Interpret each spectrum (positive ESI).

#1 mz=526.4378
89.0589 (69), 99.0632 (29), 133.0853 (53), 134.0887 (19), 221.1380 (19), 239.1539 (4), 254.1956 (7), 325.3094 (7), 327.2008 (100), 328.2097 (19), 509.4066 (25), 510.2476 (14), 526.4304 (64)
Likely formula C27H56O8 ([M+NH4]+, ion C27H60NO8+). Confidence 0.91. RT 9.9 min.
Annotated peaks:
- 526.4304 C27H60NO8+ (precursor)
- 509.4066 C27H57O8+
- 327.2008 C14H31O8+
Ranked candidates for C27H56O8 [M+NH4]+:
- CCCCCCCCCCCCCOCCOCCOCCOCCOCCOCCOCCO: 19%
- CCCCCCCCCCCC(C)OCCOCCOCCOCCOCCOCCOCCO (in silico): 10%
- not listed: 71%

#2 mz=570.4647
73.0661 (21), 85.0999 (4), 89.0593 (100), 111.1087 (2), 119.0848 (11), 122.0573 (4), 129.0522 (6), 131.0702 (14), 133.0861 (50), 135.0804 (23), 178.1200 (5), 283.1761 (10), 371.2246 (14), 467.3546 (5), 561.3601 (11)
Likely formula C29H60O9 ([M+NH4]+, ion C29H64NO9+). Class: Organooxygen compounds. Confidence 0.91. RT 12.4 min.
Annotated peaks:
- 467.3546 C24H51O8+
- 371.2246 C16H35O9+
- 283.1761 C12H27O7+
- 135.0804 C9H11O+
- 133.0861 C6H13O3+
- 131.0702 C6H11O3+
- 119.0848 C9H11+
- 89.0593 C4H9O2+
Ranked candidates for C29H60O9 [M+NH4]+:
- CCCCCCCCCCCC(C)OCCOCCOCCOCCOCCOCCOCCOCCO: 26%
- CCCCCCCCCCCCCOCCOCCOCCOCCOCCOCCOCCOCCO: 14%
- CCCCCCCCCCC(CC)OCCOCCOCCOCCOCCOCCOCCOCCO (in silico): 4%
- CCCCCCC(CCCCCC)OCCOCCOCCOCCOCCOCCOCCOCCO (in silico): 3%
- not listed: 53%

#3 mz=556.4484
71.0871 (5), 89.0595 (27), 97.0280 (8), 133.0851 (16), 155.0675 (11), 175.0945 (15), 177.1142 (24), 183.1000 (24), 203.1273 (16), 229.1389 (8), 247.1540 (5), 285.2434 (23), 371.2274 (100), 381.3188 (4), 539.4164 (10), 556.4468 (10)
Ion formula C28H62NO9+; adduct and structure open. Class: Organooxygen compounds. Confidence 0.98. RT 12.7 min.
Annotated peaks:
- 556.4468 C28H62NO9+ (precursor)
- 539.4164 C28H59O9+
- 371.2274 C16H35O9+
- 285.2434 C17H33O3+
- 247.1540 C12H23O5+
- 203.1273 C10H19O4+
- 177.1142 C11H15NO+•
- 133.0851 C6H13O3+
- 97.0280 C5H5O2+
- 89.0595 C4H9O2+

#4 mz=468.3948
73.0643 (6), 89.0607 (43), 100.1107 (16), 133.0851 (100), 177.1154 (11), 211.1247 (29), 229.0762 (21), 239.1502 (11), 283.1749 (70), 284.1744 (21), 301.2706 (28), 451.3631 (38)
Likely formula C24H50O7 ([M+NH4]+, ion C24H54NO7+). Confidence 0.93. RT 12.8 min.
Annotated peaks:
- 451.3631 C24H51O7+
- 283.1749 C12H27O7+
- 239.1502 C10H23O6+
- 177.1154 C11H15NO+•
- 73.0643 C4H9O+
Ranked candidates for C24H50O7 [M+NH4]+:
- Hexaethylene glycol monododecyl ether, CCCCCCCCCCCCOCCOCCOCCOCCOCCOCCO: 26%
- CCCCCCCCCCC(C)OCCOCCOCCOCCOCCOCCO (in silico): 4%
- CCCCCCCC(CCCC)OCCOCCOCCOCCOCCOCCO: 3%
- not listed: 67%

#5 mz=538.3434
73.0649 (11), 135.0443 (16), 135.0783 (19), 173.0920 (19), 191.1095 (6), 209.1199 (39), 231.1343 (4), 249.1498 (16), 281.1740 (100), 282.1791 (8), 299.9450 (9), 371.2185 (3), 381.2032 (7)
Ion formula C29H48NO8+; adduct and structure open. Class: Benzene and substituted derivatives. Confidence 0.97. RT 13.1 min.
Annotated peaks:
- 281.1740 C16H25O4+
- 249.1498 C15H21O3+
- 209.1199 C15H15N+•
- 135.0443 C8H7O2+
- 73.0649 C4H9O+

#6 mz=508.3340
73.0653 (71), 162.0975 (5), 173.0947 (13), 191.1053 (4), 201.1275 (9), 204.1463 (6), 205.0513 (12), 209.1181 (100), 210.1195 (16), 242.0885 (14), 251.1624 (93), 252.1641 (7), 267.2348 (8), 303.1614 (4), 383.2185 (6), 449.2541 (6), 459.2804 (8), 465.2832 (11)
Likely formula C28H42O7 ([M+NH4]+, ion C28H46NO7+). Confidence 0.94. RT 13.4 min.
Annotated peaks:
- 465.2832 C26H41O7+
- 449.2541 C25H37O7+
- 251.1624 C15H23O3+
- 209.1181 C12H17O3+
- 201.1275 C14H17O+
- 191.1053 C12H15O2+
- 173.0947 C12H13O+
- 73.0653 C4H9O+
Ranked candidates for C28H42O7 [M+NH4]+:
- COCC(C)OCC(O)COc1ccc(C(C)(C)c2ccc(OCC(O)COC(C)C)cc2)cc1 (in silico): 16%
- not listed: 84%

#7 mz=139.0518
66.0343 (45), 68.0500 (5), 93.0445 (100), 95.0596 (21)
Likely formula C6H6N2O2 ([M+H]+, ion C6H7N2O2+). Confidence 0.98. RT 13.4 min.
Annotated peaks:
- 95.0596 C5H7N2+
- 93.0445 C5H5N2+
- 68.0500 C4H6N+
- 66.0343 C4H4N+
Ranked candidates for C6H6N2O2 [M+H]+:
- Urocanic acid, O=C(O)C=Cc1cnc[nH]1: 30%
- 2-aminonicotinic acid, Nc1ncccc1C(=O)O: 9%
- not listed: 61%

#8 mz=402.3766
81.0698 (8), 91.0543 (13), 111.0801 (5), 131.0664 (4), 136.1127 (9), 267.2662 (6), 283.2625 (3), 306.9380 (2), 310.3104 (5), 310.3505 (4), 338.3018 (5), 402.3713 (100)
Ion formula C27H48NO+; adduct and structure open. Confidence 0.91. RT 13.6 min.
Annotated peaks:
- 402.3713 C27H48NO+ (precursor)
- 310.3104 C20H40NO+
- 267.2662 C18H35O+
- 136.1127 C9H14N+
- 111.0801 C7H11O+
- 91.0543 C7H7+
- 81.0698 C6H9+
Ranked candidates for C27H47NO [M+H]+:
- N-(2-phenylpropyl)octadecanamide, CCCCCCCCCCCCCCCCCC(=O)NCC(C)c1ccccc1: 20%
- N-benzylicosanamide, CCCCCCCCCCCCCCCCCCCC(=O)NCc1ccccc1: 8%
- N-benzyl-N-ethyloctadecanamide, CCCCCCCCCCCCCCCCCC(=O)N(CC)Cc1ccccc1: 7%
- not listed: 65%

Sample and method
Instrument: 6560 Q-TOF LC/MS
Study design: Untargeted LC-HRMS lipidomics platform applied to zebrafish liver tissue.
This injection: run type: pooled QC
Study: Lipidomics of zebrafish liver tissues
Keywords: lipidomics
